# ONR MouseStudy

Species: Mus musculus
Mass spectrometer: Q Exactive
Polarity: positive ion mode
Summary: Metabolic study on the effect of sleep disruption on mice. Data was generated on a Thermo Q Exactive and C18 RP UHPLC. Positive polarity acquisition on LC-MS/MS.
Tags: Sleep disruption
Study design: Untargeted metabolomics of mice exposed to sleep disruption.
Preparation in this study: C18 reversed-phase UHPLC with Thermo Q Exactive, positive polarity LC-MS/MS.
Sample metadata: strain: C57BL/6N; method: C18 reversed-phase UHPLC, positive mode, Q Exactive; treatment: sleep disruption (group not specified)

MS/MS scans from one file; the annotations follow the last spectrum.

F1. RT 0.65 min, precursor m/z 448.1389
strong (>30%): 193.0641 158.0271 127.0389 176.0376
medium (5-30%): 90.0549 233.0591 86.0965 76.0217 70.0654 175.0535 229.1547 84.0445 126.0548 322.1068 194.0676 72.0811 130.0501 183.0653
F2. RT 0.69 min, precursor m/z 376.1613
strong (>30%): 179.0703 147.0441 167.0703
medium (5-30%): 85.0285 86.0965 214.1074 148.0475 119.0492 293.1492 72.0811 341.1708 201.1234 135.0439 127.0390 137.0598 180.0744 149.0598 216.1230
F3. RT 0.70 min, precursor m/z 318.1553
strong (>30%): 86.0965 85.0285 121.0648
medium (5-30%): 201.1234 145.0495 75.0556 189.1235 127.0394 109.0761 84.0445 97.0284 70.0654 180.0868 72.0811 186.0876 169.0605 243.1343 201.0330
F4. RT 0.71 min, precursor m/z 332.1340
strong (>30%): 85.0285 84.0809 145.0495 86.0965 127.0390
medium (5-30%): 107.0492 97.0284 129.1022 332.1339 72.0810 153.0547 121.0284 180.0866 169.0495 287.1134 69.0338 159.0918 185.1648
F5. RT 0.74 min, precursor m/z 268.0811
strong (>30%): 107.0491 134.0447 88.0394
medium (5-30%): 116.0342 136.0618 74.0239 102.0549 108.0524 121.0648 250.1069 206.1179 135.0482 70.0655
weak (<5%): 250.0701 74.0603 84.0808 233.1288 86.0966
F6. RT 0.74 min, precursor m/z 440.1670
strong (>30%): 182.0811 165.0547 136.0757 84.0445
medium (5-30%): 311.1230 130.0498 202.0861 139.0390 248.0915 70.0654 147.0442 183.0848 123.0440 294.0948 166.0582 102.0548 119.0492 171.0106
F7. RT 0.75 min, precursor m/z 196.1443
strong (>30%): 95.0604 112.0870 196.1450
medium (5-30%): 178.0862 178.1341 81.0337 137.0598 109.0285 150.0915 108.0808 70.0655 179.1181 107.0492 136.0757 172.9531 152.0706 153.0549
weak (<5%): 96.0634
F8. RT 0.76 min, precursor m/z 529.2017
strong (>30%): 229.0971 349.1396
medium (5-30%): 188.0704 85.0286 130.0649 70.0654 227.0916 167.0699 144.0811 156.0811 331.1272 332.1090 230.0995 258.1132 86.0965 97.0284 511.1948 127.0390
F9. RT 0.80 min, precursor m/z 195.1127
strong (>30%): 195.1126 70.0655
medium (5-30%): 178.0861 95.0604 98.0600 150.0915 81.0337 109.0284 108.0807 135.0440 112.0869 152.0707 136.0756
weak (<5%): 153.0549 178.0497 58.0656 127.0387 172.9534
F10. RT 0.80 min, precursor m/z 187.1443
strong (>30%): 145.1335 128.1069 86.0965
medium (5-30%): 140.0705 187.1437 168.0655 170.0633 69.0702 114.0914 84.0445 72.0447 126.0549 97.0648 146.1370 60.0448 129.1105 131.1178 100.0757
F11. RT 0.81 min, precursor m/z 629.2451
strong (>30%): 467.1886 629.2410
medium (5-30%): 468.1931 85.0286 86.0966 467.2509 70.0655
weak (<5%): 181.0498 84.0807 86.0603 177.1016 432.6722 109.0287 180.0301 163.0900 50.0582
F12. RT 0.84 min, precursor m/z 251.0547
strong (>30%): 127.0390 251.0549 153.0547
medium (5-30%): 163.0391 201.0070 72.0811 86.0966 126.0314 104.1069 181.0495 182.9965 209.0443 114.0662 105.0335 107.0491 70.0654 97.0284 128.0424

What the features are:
F1 (448.1389): Ion C17H26N3O9S+, likely [M+H]+ of C17H25N3O9S; structure open.
Annotated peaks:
- 70.0654 C4H8N+
- 72.0811 C4H10N+
- 76.0217 C2H6NS+
- 84.0445 C4H6NO+
- 86.0965 C5H12N+
- 90.0549 C3H8NO2+
- 126.0548 C6H8NO2+
- 127.0389 C6H7O3+
- 130.0501 C5H8NO3+
- 158.0271 C6H8NO2S+
- 176.0376 C6H10NO3S+
- 183.0653 C9H11O4+
- 229.1547 C11H21N2O3+
- 322.1068 C11H20N3O6S+ loss of C6H6O3
F2 (376.1613): Composition C16H26NO9+; not identified further.
Annotated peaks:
- 85.0285 C4H5O2+
- 119.0492 C8H7O+
- 127.0390 C6H7O3+
- 135.0439 C8H7O2+
- 137.0598 C8H9O2+
- 147.0441 C9H7O2+
- 149.0598 C9H9O2+
- 167.0703 C9H11O3+
- 179.0703 C10H11O3+ loss of C6H15NO6
- 214.1074 C10H16NO4+ loss of C6H10O5
- 216.1230 C10H18NO4+ loss of C6H8O5
F3 (318.1553): Composition C14H24NO7+; not identified further.
Annotated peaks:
- 85.0285 C4H5O2+
- 97.0284 C5H5O2+
- 121.0648 C8H9O+ loss of C6H15NO6
- 127.0394 C6H7O3+ loss of C8H17NO4
- 145.0495 C6H9O4+ loss of C8H15NO3
- 180.0868 C6H14NO5+ loss of C8H10O2
F4 (332.1340): Composition C14H22NO8+; not identified further.
Annotated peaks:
- 69.0338 C4H5O+
- 85.0285 C4H5O2+
- 97.0284 C5H5O2+
- 107.0492 C7H7O+
- 121.0284 C7H5O2+
- 127.0390 C6H7O3+
- 145.0495 C6H9O4+ loss of C8H13NO4
- 153.0547 C8H9O3+ loss of C6H13NO5
- 169.0495 C8H9O4+ loss of C6H13NO4
- 180.0866 C6H14NO5+ loss of C8H8O3
- 287.1134 C13H19O7+ loss of CH3NO
- 332.1339 C14H22NO8+ precursor
F5 (268.0811): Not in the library, but it fragments like Phenylacetylaspartic acid (O=C(O)CC(NC(=O)Cc1ccccc1)C(=O)O) offset by +15.9949 = +O. That gives C12H13NO6 ([M+H]+). Reads as an extra oxygen (hydroxylated or oxidized form). Treat the relationship as a lead only.
Annotated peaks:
- 74.0239 C2H4NO2+ loss of C10H10O4
- 88.0394 C3H6NO2+ loss of C9H8O4
- 107.0491 C7H7O+ loss of C5H7NO5
- 116.0342 C4H6NO3+ loss of C8H8O3
- 134.0447 C4H8NO4+ loss of C8H6O2
- 250.0701 C12H12NO5+ loss of H2O
F6 (440.1670): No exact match. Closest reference: Glutamyltyrosine, NC(CCC(O)=NC(Cc1ccc(O)cc1)C(=O)O)C(=O)O ([M+H]+ 311.1238), shifted by +129.0426 (+C5H7NO3). Likely C19H25N3O9, observed as [M+H]+. The formula is firmer than the structure.
Annotated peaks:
- 84.0445 C4H6NO+
- 119.0492 C8H7O+
- 123.0440 C7H7O2+
- 130.0498 C5H8NO3+
- 136.0757 C8H10NO+
- 147.0442 C9H7O2+
- 165.0547 C9H9O3+
- 182.0811 C9H12NO3+
- 202.0861 C12H12NO2+
- 248.0915 C13H14NO4+ loss of C6H12N2O5
- 311.1230 C14H19N2O6+ loss of C5H7NO3
F7 (196.1443): Ion C10H18N3O+, likely [M+H]+ of C10H17N3O; structure open. Likely class: Fatty Acyls.
Annotated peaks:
- 70.0655 C4H8N+ loss of C6H10N2O
- 81.0337 C5H5O+ loss of C5H13N3
- 95.0604 C5H7N2+ loss of C5H11NO
- 107.0492 C7H7O+ loss of C3H11N3
- 108.0808 C7H10N+ loss of C3H8N2O
- 112.0870 C5H10N3+ loss of C5H8O
- 136.0757 C8H10NO+ loss of C2H8N2
- 150.0915 C9H12NO+ loss of CH6N2
- 178.1341 C10H16N3+ loss of H2O
- 179.1181 C10H15N2O+ loss of NH3
- 196.1450 C10H18N3O+ precursor
F8 (529.2017): Ion C23H33N2O12+, likely [M+H]+ of C23H32N2O12; structure open.
Annotated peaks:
- 70.0654 C4H8N+
- 85.0286 C4H5O2+
- 86.0965 C5H12N+
- 97.0284 C5H5O2+
- 127.0390 C6H7O3+
- 130.0649 C9H8N+
- 144.0811 C10H10N+
- 156.0811 C11H10N+
- 167.0699 C9H11O3+
- 188.0704 C11H10NO2+
- 227.0916 C11H15O5+
- 229.0971 C13H13N2O2+
- 258.1132 C15H16NO3+
- 331.1272 C17H19N2O5+ loss of C6H14O7
- 332.1090 C14H20O9+•
- 349.1396 C17H21N2O6+ loss of C6H12O6
- 511.1948 C23H31N2O11+ loss of H2O
F9 (195.1127): Composition C10H15N2O2+; not identified further.
Annotated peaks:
- 58.0656 C3H8N+ loss of C7H7NO2
- 70.0655 C4H8N+ loss of C6H7NO2
- 81.0337 C5H5O+ loss of C5H10N2O
- 95.0604 C5H7N2+ loss of C5H8O2
- 98.0600 C5H8NO+ loss of C5H7NO
- 108.0807 C7H10N+ loss of C3H5NO2
- 109.0284 C6H5O2+ loss of C4H10N2
- 135.0440 C8H7O2+ loss of C2H8N2
- 136.0756 C8H10NO+ loss of C2H5NO
- 150.0915 C9H12NO+ loss of CH3NO
- 152.0707 C8H10NO2+ loss of C2H5N
- 178.0861 C10H12NO2+ loss of NH3
- 195.1126 C10H15N2O2+ precursor
Structure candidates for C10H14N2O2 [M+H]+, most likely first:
- 0.39 O=C1C2CCCN2C(=O)C2CCCN12
- 0.04 N-(furan-2-ylmethyl)pyrrolidine-2-carboxamide, O=C(NCc1ccco1)C1CCCN1
- 0.04 1,7-diazacyclododeca-4,10-diene-2,8-dione, O=C1CC=CCNC(=O)CC=CCN1
- 0.53 not listed
F10 (187.1443): [M+H]+ of C9H18N2O2. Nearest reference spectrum N-(5-acetamidopentyl)acetamide, CC(=O)NCCCCCNC(C)=O; the fit is partial, so an isomer is as likely.
Annotated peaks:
- 60.0448 C2H6NO+ loss of C7H13NO
- 69.0702 C5H9+ loss of C4H10N2O2
- 72.0447 C3H6NO+ loss of C6H13NO
- 84.0445 C4H6NO+ loss of C5H13NO
- 86.0965 C5H12N+ loss of C4H7NO2
- 100.0757 C5H10NO+ loss of C4H9NO
- 114.0914 C6H12NO+ loss of C3H7NO
- 128.1069 C7H14NO+ loss of C2H5NO
- 131.1178 C6H15N2O+ loss of C3H4O
- 145.1335 C7H17N2O+ loss of C2H2O
- 187.1437 C9H19N2O2+ precursor
F11 (629.2451): Ion C27H42NaO15+, likely [M+Na]+ of C27H42O15; structure open.
Annotated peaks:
- 85.0286 C4H5O2+
- 181.0498 C9H9O4+
- 467.1886 C21H32NaO10+ loss of C6H10O5
- 467.2509 C21H39O11+ loss of C6H3NaO4
- 629.2410 C27H42NaO15+ precursor
F12 (251.0547): Ion C12H11O6+, likely [M+H]+ of C12H10O6; structure open.
Annotated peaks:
- 97.0284 C5H5O2+ loss of C7H6O4
- 105.0335 C7H5O+ loss of C5H6O5
- 107.0491 C7H7O+ loss of C5H4O5
- 127.0390 C6H7O3+ loss of C6H4O3
- 153.0547 C8H9O3+ loss of C4H2O3
- 163.0391 C9H7O3+ loss of C3H4O3
- 181.0495 C9H9O4+ loss of C3H2O2
- 209.0443 C10H9O5+ loss of C2H2O
- 251.0549 C12H11O6+ precursor
Structure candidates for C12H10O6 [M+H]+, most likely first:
- 0.08 Diphlorethol, Oc1cc(O)cc(Oc2c(O)cc(O)cc2O)c1
- 0.04 Oc1cc(O)cc(OOc2cc(O)cc(O)c2)c1 (in silico)
- 0.88 not listed
